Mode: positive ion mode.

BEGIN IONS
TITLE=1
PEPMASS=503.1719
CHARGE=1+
503.1761 999 C20H32NaO13+ (precursor)
205.0470 521 C9H10NaO4+
185.0424 111 C6H10NaO5+
113.0219 97
341.0850 51 C13H18NaO9+
259.0785 50 C9H16NaO7+
266.0755 38
206.0511 37
201.0382 33
326.2826 25
95.0105 24 C3H4NaO2+
287.0648 23
425.2241 23
122.8386 23
END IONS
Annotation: Likely formula C20H32O13 ([M+Na]+, ion C20H32NaO13+). Estimated probability 0.90. Eluted at 0.4 min.

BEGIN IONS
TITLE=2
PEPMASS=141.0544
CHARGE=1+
109.0284 999 C6H5O2+ (loss of CH4O)
95.0491 188 C6H7O+ (loss of CH2O2)
72.9373 152
113.9636 146
81.0336 145 C5H5O+ (loss of C2H4O2)
67.0545 130 C5H7+ (loss of C2H2O3)
141.0547 112 C7H9O3+ (precursor)
112.0757 88
90.9476 75
131.9741 61
123.0441 53 C7H7O2+ (loss of H2O)
113.0233 51 C5H5O3+ (loss of C2H4)
56.9426 42
END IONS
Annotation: Likely formula C7H8O3 ([M+H]+, ion C7H9O3+). Estimated probability 0.96. Eluted at 0.4 min.
Structure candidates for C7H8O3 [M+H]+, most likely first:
- 2-Methoxyhydroquinone, COc1cc(O)ccc1O, p=0.27
- 3-Methoxycatechol, COc1cccc(O)c1O, p=0.05
- 4-methoxybenzene-1,3-diol, COc1ccc(O)cc1O, p=0.05
- 2-methoxyresorcinol, COc1c(O)cccc1O, p=0.04
- methyl (2E,4E)-6-oxohexa-2,4-dienoate, COC(=O)C=CC=CC=O, p=0.04
- not listed, p=0.55

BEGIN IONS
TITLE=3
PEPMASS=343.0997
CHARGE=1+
343.0992 999 C13H20NaO9+ (precursor)
281.0991 542 C12H18NaO6+ (loss of CH2O3)
297.0934 382 C12H18NaO7+ (loss of CH2O2)
325.0883 251 C13H18NaO8+ (loss of H2O)
163.0366 245 C7H8NaO3+
185.0422 156 C6H10NaO5+
85.0284 147 C4H5O2+
181.0476 105 C7H10NaO4+
203.0520 81 C6H12NaO6+
91.0386 75 C3H7O3+
145.0489 70 C6H9O4+
97.0283 64 C5H5O2+
127.0385 57 C6H7O3+
70.0652 28
END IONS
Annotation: Likely formula C13H20O9 ([M+Na]+, ion C13H20NaO9+). Estimated probability 0.98. Eluted at 0.5 min.

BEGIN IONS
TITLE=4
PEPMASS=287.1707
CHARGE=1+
287.1709 999 C12H23N4O4+ (precursor)
113.0596 540 C6H9O2+
175.1189 378 C6H15N4O2+
158.0924 297 C6H12N3O2+
70.0654 185 C4H8N+
116.0705 163 C5H10NO2+
112.0868 108 C5H10N3+
60.0560 81
252.1340 63
209.1281 61 C11H17N2O2+ (loss of CH6N2O2)
269.1607 51 C12H21N4O3+ (loss of H2O)
270.1450 47 C12H20N3O4+ (loss of NH3)
115.0867 45 C5H11N2O+
228.1229 44 C11H18NO4+ (loss of CH5N3)
END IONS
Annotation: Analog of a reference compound (CCCC=CC(=O)NC(CCCNC(=N)N)C(=O)O); mass difference +15.9949, +O. Ion C12H23N4O4+, neutral C12H22N4O4. Reads as an extra oxygen (hydroxylated or oxidized form). The link is tentative. Eluted at 0.5 min.

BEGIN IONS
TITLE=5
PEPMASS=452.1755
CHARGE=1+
141.0545 999 C7H9O3+
73.0286 856 C3H5O2+
97.0284 619 C5H5O2+
115.0389 611 C5H7O3+
85.0285 559 C4H5O2+
109.0285 389 C6H5O2+
133.0494 341 C5H9O4+
69.0338 301 C4H5O+
145.0494 273 C6H9O4+
127.0388 220 C6H7O3+
57.0339 201 C3H5O+
237.0753 158 C12H13O5+
61.0288 155 C2H5O2+
165.0549 150 C9H9O3+
END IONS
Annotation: Likely formula C18H26O12 ([M+NH4]+, ion C18H30NO12+). Estimated probability 0.99. Eluted at 0.5 min.
Structure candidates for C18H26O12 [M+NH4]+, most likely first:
- COc1cc(OC2OC(COC3OCC(O)C(O)C3O)C(O)C(O)C2O)ccc1O, p=0.30
- Capparoside a, COc1cc(O)ccc1OC1OC(COC2OCC(O)C(O)C2O)C(O)C(O)C1O, p=0.11
- not listed, p=0.59

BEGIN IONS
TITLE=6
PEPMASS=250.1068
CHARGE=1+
250.1062 999 C13H16NO4+ (precursor)
164.0704 366 C9H10NO2+ (loss of C4H6O2)
87.0440 328 C4H7O2+
122.0601 236 C7H8NO+
208.0964 135 C11H14NO3+ (loss of C2H2O)
86.0600 68 C4H8NO+
234.9915 41
136.0612 37 C4H10NO4+
194.9731 28
161.0600 24 C10H9O2+ (loss of C3H7NO2)
119.0599 24
164.1067 23 C10H14NO+ (loss of C3H2O3)
163.0868 21
232.9269 20
END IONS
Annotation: Ion formula C13H16NO4+; adduct and structure open. Estimated probability 0.98. Eluted at 0.5 min.

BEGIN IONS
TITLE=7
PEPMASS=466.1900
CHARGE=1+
85.0285 999 C4H5O2+
71.0494 671 C4H7O+
129.0547 468 C6H9O3+
137.0596 407 C8H9O2+
147.0648 86 C6H11O4+
153.0180 61 C7H5O4+
141.0545 53 C7H9O3+
164.0915 46 C6H14NO4+
97.0282 46 C5H5O2+
207.0638 43
END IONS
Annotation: Likely formula C19H28O12 ([M+NH4]+, ion C19H32NO12+). Class: Organooxygen compounds. Estimated probability 0.99. Eluted at 0.5 min.
Structure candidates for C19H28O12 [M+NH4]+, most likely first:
- COc1cc(O)ccc1OC1OC(COC2OC(C)C(O)C(O)C2O)C(O)C(O)C1O, p=0.07
- COc1cc(OC2OC(COC3OC(C)C(O)C(O)C3O)C(O)C(O)C2O)ccc1O, p=0.04
- not listed, p=0.89

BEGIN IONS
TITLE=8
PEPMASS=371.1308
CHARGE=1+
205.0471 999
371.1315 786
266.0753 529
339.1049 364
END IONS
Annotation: Unknown. Eluted at 0.5 min.

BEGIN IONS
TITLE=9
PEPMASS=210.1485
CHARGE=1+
151.0753 999 C9H11O2+ (loss of C3H9N)
210.1484 521 C12H20NO2+ (precursor)
177.0544 80
119.0488 71
167.0710 59
84.9598 54
137.0595 45 C8H9O2+ (loss of C4H11N)
91.0541 45 C7H7+
178.0578 42
121.0645 41 C8H9O+ (loss of C4H11NO)
152.0784 41
124.0756 41 C7H10NO+ (loss of C5H10O)
END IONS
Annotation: Ion formula C12H20NO2+; adduct and structure open. Estimated probability 1.00. Eluted at 0.5 min.

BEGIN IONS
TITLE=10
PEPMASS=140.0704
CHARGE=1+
94.0651 999 C6H8N+ (loss of CH2O2)
112.0756 738 C6H10NO+ (loss of CO)
140.0702 250 C7H10NO2+ (precursor)
67.0545 105 C5H7+ (loss of C2H3NO2)
111.0440 90 C6H7O2+ (loss of CH3N)
116.9659 88
96.0443 65 C5H6NO+ (loss of C2H4O)
116.9721 55
65.0389 42 C5H5+ (loss of C2H5NO2)
END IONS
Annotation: Ion formula C7H10NO2+; adduct and structure open. Estimated probability 0.99. Eluted at 0.6 min.

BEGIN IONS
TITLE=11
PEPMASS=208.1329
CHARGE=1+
208.1331 999 C12H18NO2+ (precursor)
131.0491 342 C9H7O+ (loss of C3H11NO)
149.0597 138 C9H9O2+ (loss of C3H9N)
60.0812 136 C3H10N+
103.0542 126 C8H7+
107.0491 104 C7H7O+
177.0545 95
121.0647 34 C8H9O+ (loss of C4H9NO)
162.0912 32 C10H12NO+ (loss of C2H6O)
58.0656 29 C3H8N+
79.0544 23 C6H7+
84.9597 21
165.0912 20 C10H13O2+ (loss of C2H5N)
END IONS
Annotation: Ion formula C12H18NO2+; adduct and structure open. Estimated probability 1.00. Eluted at 0.6 min.

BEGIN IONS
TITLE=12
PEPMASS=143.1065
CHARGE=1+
71.0494 999 C4H7O+ (loss of C4H8O)
85.0649 522 C5H9O+ (loss of C3H6O)
107.0855 491 C8H11+ (loss of 2 H2O)
125.0961 340 C8H13O+ (loss of H2O)
84.9598 242
97.1012 203 C7H13+ (loss of CH2O2)
143.1066 162 C8H15O2+ (precursor)
125.0233 122
83.0856 120 C6H11+ (loss of C2H4O2)
73.0650 119 C4H9O+ (loss of C4H6O)
55.0547 117 C4H7+ (loss of C4H8O2)
57.0703 107 C4H9+ (loss of C4H6O2)
83.0493 92 C5H7O+ (loss of C3H8O)
120.0235 73
END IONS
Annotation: Likely formula C8H14O2 ([M+H]+, ion C8H15O2+). Estimated probability 0.89. Eluted at 0.8 min.

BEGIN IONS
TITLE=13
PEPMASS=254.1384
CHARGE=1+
195.0652 999 C10H11O4+ (loss of C3H9N)
151.0392 145 C8H7O3+
254.1400 108 C13H20NO4+ (precursor)
END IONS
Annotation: Likely formula C13H20NO4 ([M]+, ion C13H20NO4+). Estimated probability 0.93. Eluted at 0.8 min.
Structure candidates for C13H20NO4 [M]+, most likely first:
- 2-(4-hydroxy-3-methoxybenzoyl)oxyethyl-trimethylazanium, COc1cc(C(=O)OCC[N+](C)(C)C)ccc1O (in silico), p=0.19
- not listed, p=0.81

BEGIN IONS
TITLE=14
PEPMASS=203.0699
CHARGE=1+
203.0709 999 C12H11O3+ (precursor)
175.0755 601 C11H11O2+ (loss of CO)
172.0526 168 C11H8O2+•
111.0442 164 C6H7O2+ (loss of C6H4O)
95.0494 146 C6H7O+
101.0601 116
160.0524 63 C10H8O2+•
57.0342 62 C3H5O+
129.0550 57
85.0288 53 C4H5O2+
67.0550 46 C5H7+
107.0494 45 C7H7O+ (loss of C5H4O2)
114.0553 43
83.0498 42 C5H7O+
END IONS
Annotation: Ion formula C12H11O3+; adduct and structure open. Estimated probability 0.98. Eluted at 0.9 min.

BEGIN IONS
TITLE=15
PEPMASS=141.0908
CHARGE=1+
97.0648 999 C6H9O+ (loss of C2H4O)
113.9637 202
72.9374 187
90.9477 102
141.0910 88 C8H13O2+ (precursor)
131.9742 76
55.0184 69 C3H3O+ (loss of C5H10O)
56.9427 68
95.0855 47 C7H11+ (loss of CH2O2)
98.0681 40
END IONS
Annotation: Ion formula C8H13O2+; adduct and structure open. Estimated probability 1.00. Eluted at 1.0 min.
Structure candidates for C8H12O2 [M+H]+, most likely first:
- ethenyl hex-2-enoate, C=COC(=O)C=CCCC, p=0.23
- 6-ethenoxyhex-1-en-3-one, C=COCCCC(=O)C=C, p=0.07
- CCCC=CC(=O)CC=O (in silico), p=0.05
- 5-oxooct-6-enal, CC=CC(=O)CCCC=O, p=0.04
- ethenyl 4-methylpent-2-enoate, C=COC(=O)C=CC(C)C, p=0.04
- not listed, p=0.57

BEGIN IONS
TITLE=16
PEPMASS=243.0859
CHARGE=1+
155.0702 999 C8H11O3+ (loss of C3H4O3)
181.0494 640 C9H9O4+ (loss of C2H6O2)
140.0467 625 C7H8O3+•
207.0652 248 C11H11O4+ (loss of 2 H2O)
193.0494 245 C10H9O4+ (loss of CH6O2)
165.0546 226 C9H9O3+ (loss of C2H6O3)
137.0595 158 C8H9O2+
195.0652 143 C10H11O4+ (loss of CH4O2)
225.0755 141 C11H13O5+ (loss of H2O)
123.0440 121 C7H7O2+
179.0703 113 C10H11O3+ (loss of CH2O2 + H2O)
180.0415 102 C9H8O4+•
133.0284 95 C8H5O2+
197.0816 92 C10H13O4+ (loss of CH2O2)
END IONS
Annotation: Likely formula C11H14O6 ([M+H]+, ion C11H15O6+). Estimated probability 0.99. Eluted at 1.2 min.
Structure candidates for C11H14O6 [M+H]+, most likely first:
- 2,3-dihydroxy-1-(4-hydroxy-3,5-dimethoxyphenyl)propan-1-one, COc1cc(C(=O)C(O)CO)cc(OC)c1O, p=0.48
- methyl 2-hydroxy-2-(4-hydroxy-3,5-dimethoxyphenyl)acetate, COC(=O)C(O)c1cc(OC)c(O)c(OC)c1, p=0.04
- not listed, p=0.48

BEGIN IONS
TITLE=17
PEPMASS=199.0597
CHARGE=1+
140.0467 999 C7H8O3+•
155.0702 201 C8H11O3+ (loss of CO2)
95.0491 190 C6H7O+
123.0439 139 C7H7O2+ (loss of C2H4O3)
74.0966 93
181.0499 50 C9H9O4+ (loss of H2O)
END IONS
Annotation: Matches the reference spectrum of Syringic acid. Formula C9H10O5, ion [M+H]+, structure COc1cc(C(=O)O)cc(OC)c1O. Eluted at 1.2 min.

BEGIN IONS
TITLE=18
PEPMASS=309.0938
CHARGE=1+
309.0932 999 C13H18NaO7+ (precursor)
203.0523 796 C6H12NaO6+
147.0441 222 C9H7O2+
129.0321 45
214.8030 38
300.9663 37
149.0336 34
69.0252 33
85.0282 32 C4H5O2+
271.0073 32
111.1128 32
END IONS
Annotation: Likely formula C13H18O7 ([M+Na]+, ion C13H18NaO7+). Estimated probability 0.97. Eluted at 1.2 min.
Structure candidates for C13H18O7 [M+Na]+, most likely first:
- 2-hydroxybenzyl beta-d-glucopyranoside, OCC1OC(OCc2ccccc2O)C(O)C(O)C1O, p=0.47
- not listed, p=0.53

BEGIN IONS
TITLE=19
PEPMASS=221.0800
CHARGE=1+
161.0596 999 C10H9O2+ (loss of C2H4O2)
203.0690 490
221.0796 418 C12H13O4+ (precursor)
175.0755 338 C11H11O2+ (loss of CH2O2)
163.0758 85 C10H11O2+ (loss of C2H2O2)
147.0801 77 C10H11O+ (loss of C2H2O3)
90.9767 75
137.0600 69 C8H9O2+ (loss of C4H4O2)
198.9697 65
151.0750 63 C9H11O2+ (loss of C3H2O2)
177.0911 62 C11H13O2+ (loss of CO2)
END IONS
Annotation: Ion formula C12H13O4+; adduct and structure open. Estimated probability 1.00. Eluted at 1.3 min.

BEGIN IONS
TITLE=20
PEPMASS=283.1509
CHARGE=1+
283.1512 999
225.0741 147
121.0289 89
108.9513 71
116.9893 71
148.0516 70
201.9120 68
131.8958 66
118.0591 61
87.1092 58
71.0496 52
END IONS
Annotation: No annotation. Eluted at 1.3 min.

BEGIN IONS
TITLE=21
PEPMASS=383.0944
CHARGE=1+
185.0419 999 C6H10NaO5+
383.0934 511 C15H20NaO10+ (precursor)
221.0422 447 C9H10NaO5+
221.0775 433 C10H14NaO4+
220.0694 262
189.0535 45
END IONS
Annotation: Likely formula C15H20O10 ([M+Na]+, ion C15H20NaO10+). Estimated probability 0.98. Eluted at 1.3 min.
Structure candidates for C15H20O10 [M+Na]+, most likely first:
- Benzoic acid + 1O, 2MeO, O-Hex, COc1cc(C(=O)OC2OC(CO)C(O)C(O)C2O)cc(OC)c1O, p=0.11
- Glucosyringic acid, COc1cc(C(=O)O)cc(OC)c1OC1OC(CO)C(O)C(O)C1O, p=0.09
- COc1cc(C(=O)OC2OC(CO)C(O)C(O)C2O)cc(O)c1OC, p=0.03
- not listed, p=0.77

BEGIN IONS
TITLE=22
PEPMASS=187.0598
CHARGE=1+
155.0338 999 C7H7O4+ (loss of CH4O)
127.0390 636 C6H7O3+ (loss of C2H4O2)
88.0216 446
141.0545 199 C7H9O3+ (loss of CH2O2)
55.9348 57
109.0278 54 C6H5O2+ (loss of C2H6O3)
83.0855 51
85.0284 48 C4H5O2+
159.0806 47
128.9497 47
END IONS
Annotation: Likely formula C8H10O5 ([M+H]+, ion C8H11O5+). Estimated probability 0.94. Eluted at 1.5 min.
Structure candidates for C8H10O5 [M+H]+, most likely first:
- dimethyl (2Z,4E)-2-hydroxyhexa-2,4-dienedioate, COC(=O)C=CC=C(O)C(=O)OC, p=0.07
- 4R-Talactone B, COC(=O)CC1=C(O)C(=O)OC1C, p=0.03
- not listed, p=0.90

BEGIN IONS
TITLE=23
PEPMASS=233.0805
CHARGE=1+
233.0803 999 C13H13O4+ (precursor)
174.0676 816 C11H10O2+•
162.0679 126 C10H10O2+•
84.9600 120
176.9385 96
158.9266 76
204.9339 59
69.0703 56 C5H9+
187.0758 50 C12H11O2+ (loss of CH2O2)
175.0733 37
END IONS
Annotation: Ion formula C13H13O4+; adduct and structure open. Estimated probability 0.99. Eluted at 1.5 min.

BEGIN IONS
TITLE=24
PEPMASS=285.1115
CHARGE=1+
253.0858 999 C16H13O3+ (loss of CH4O)
285.1116 661 C17H17O4+ (precursor)
225.0911 620 C15H13O2+ (loss of C2H4O2)
161.0598 274 C10H9O2+
221.0594 66 C15H9O2+ (loss of C2H8O2)
267.1553 64
254.0905 56
193.0651 53 C14H9O+ (loss of C3H8O3)
137.0593 45 C8H9O2+
176.0135 43
END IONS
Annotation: Ion formula C17H17O4+; adduct and structure open. Estimated probability 1.00. Eluted at 1.8 min.

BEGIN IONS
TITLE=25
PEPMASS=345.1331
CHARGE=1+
313.1062 999 C18H17O5+ (loss of CH4O)
191.0699 885 C11H11O3+
345.1323 433 C19H21O6+ (precursor)
131.0490 272 C9H7O+
314.1119 227
285.1122 217 C17H17O4+ (loss of C2H4O2)
295.0975 144
253.0853 81 C16H13O3+ (loss of C3H8O3)
176.0464 59
225.0909 52 C15H13O2+
267.1022 49 C17H15O3+ (loss of C2H6O3)
END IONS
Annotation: Ion formula C19H21O6+; adduct and structure open. Estimated probability 0.99. Eluted at 1.8 min.

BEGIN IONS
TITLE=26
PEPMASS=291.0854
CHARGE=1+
139.0388 999 C7H7O3+
123.0439 553 C7H7O2+
147.0439 238 C9H7O2+
165.0545 188 C9H9O3+
207.0655 72 C11H11O4+ (loss of C4H4O2)
291.0848 61 C15H15O6+ (precursor)
END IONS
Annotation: Level 2: epicatechin | C15H14O6 | [M+H]+ | Oc1cc(O)c2c(c1)OC(c1ccc(O)c(O)c1)C(O)C2 Could also be 3`,4,4`,5,7-Pentahydroxyflavan (Oc1cc(O)c2c(c1)OC(c1ccc(O)c(O)c1)CC2O). Eluted at 1.8 min.

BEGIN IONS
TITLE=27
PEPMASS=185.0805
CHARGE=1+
153.0546 999 C8H9O3+ (loss of CH4O)
125.0596 441 C7H9O2+ (loss of C2H4O2)
185.0807 378 C9H13O4+ (precursor)
154.0625 280 C8H10O3+•
110.0361 78
170.0571 62
END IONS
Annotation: 3,4,5-Trimethoxyphenol, C9H12O4, [M+H]+, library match (level 2). SMILES COc1cc(O)cc(OC)c1OC. Eluted at 1.9 min.

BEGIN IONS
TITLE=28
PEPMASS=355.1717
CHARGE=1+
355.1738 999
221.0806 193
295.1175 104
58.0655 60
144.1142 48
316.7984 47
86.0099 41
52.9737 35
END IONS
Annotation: Unassigned. Eluted at 2.0 min.

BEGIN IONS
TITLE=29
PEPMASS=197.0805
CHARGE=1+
151.0390 999 C8H7O3+ (loss of C2H6O)
137.0596 619 C8H9O2+ (loss of C2H4O2)
179.0703 337 C10H11O3+ (loss of H2O)
109.0649 327 C7H9O+ (loss of C3H4O3)
197.0807 308 C10H13O4+ (precursor)
125.0598 286 C7H9O2+ (loss of C3H4O2)
165.0550 254 C9H9O3+ (loss of CH4O)
73.0288 249 C3H5O2+
113.9637 164
133.0283 133 C8H5O2+ (loss of C2H8O2)
91.0542 102 C7H7+
123.0437 57 C7H7O2+ (loss of C3H6O2)
151.0756 55 C9H11O2+ (loss of CH2O2)
111.0442 53 C6H7O2+ (loss of C4H6O2)
END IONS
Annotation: Likely formula C10H12O4 ([M+H]+, ion C10H13O4+). Estimated probability 0.74. Eluted at 2.0 min.

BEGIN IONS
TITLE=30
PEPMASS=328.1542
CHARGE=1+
328.1531 999 C19H22NO4+ (precursor)
283.0960 424 C17H15O4+ (loss of C2H7N)
251.0695 317 C16H11O3+ (loss of C3H11NO)
58.0657 180 C3H8N+
265.0870 58
223.0748 45 C15H11O2+
271.0949 38
115.0066 38
90.0899 35
96.0855 34
220.9564 32
171.8325 32
END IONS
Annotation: Ion formula C19H22NO4+; adduct and structure open. Estimated probability 1.00. Eluted at 2.0 min.

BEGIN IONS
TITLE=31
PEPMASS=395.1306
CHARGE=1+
395.1310 999 C17H24NaO9+ (precursor)
232.0706 297 C11H13NaO4+•
233.0779 171 C11H14NaO4+
185.0421 103 C6H10NaO5+
364.1155 21
END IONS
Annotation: Syringin, COc1cc(C=CCO)cc(OC)c1OC1OC(CO)C(O)C(O)C1O or a close isomer (C17H24O9, [M+Na]+). Estimated probability 0.90. Eluted at 2.0 min.
Structure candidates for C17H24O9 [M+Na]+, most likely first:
- Syringin, COc1cc(C=CCO)cc(OC)c1OC1OC(CO)C(O)C(O)C1O, p=0.90
- not listed, p=0.10

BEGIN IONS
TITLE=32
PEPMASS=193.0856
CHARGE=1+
161.0596 999 C10H9O2+ (loss of CH4O)
133.0647 761 C9H9O+ (loss of C2H4O2)
105.0698 651 C8H9+ (loss of C3H4O3)
193.0853 226 C11H13O3+ (precursor)
135.0440 163 C8H7O2+ (loss of C3H6O)
115.0542 103 C9H7+ (loss of C2H6O3)
133.0283 83 C8H5O2+ (loss of C3H8O)
91.0541 82 C7H7+ benzyl/tropylium
58.0655 58
162.0624 51
134.0682 44
END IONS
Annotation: Putatively Sinapyl alcohol (C11H14O4, [M+H-H2O]+): COc1cc(C=CCO)cc(OC)c1O No standard was run, so an isomer is possible. Eluted at 2.0 min.

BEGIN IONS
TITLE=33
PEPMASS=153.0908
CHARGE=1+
125.0596 999 C7H9O2+ (loss of C2H4)
111.0803 768 C7H11O+ (loss of C2H2O)
153.0909 737 C9H13O2+ (precursor)
111.0440 682 C6H7O2+ (loss of C3H6)
93.0699 654 C7H9+ (loss of C2H4O2)
107.0854 585 C8H11+ (loss of CH2O2)
135.0802 517 C9H11O+ (loss of H2O)
136.0754 405
111.9682 356
79.0544 346 C6H7+ (loss of C3H6O2)
95.0490 319 C6H7O+ (loss of C3H6O)
110.0361 257 C6H6O2+•
70.9420 231
125.0959 225 C8H13O+ (loss of CO)
END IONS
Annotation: Ion formula C9H13O2+; adduct and structure open. Estimated probability 1.00. Eluted at 2.0 min.

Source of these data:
Instrument: Q Exactive
Preparation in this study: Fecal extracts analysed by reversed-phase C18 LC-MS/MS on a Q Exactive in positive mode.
Run type: medium control
Data set: ONR Primary - Rat - fecal
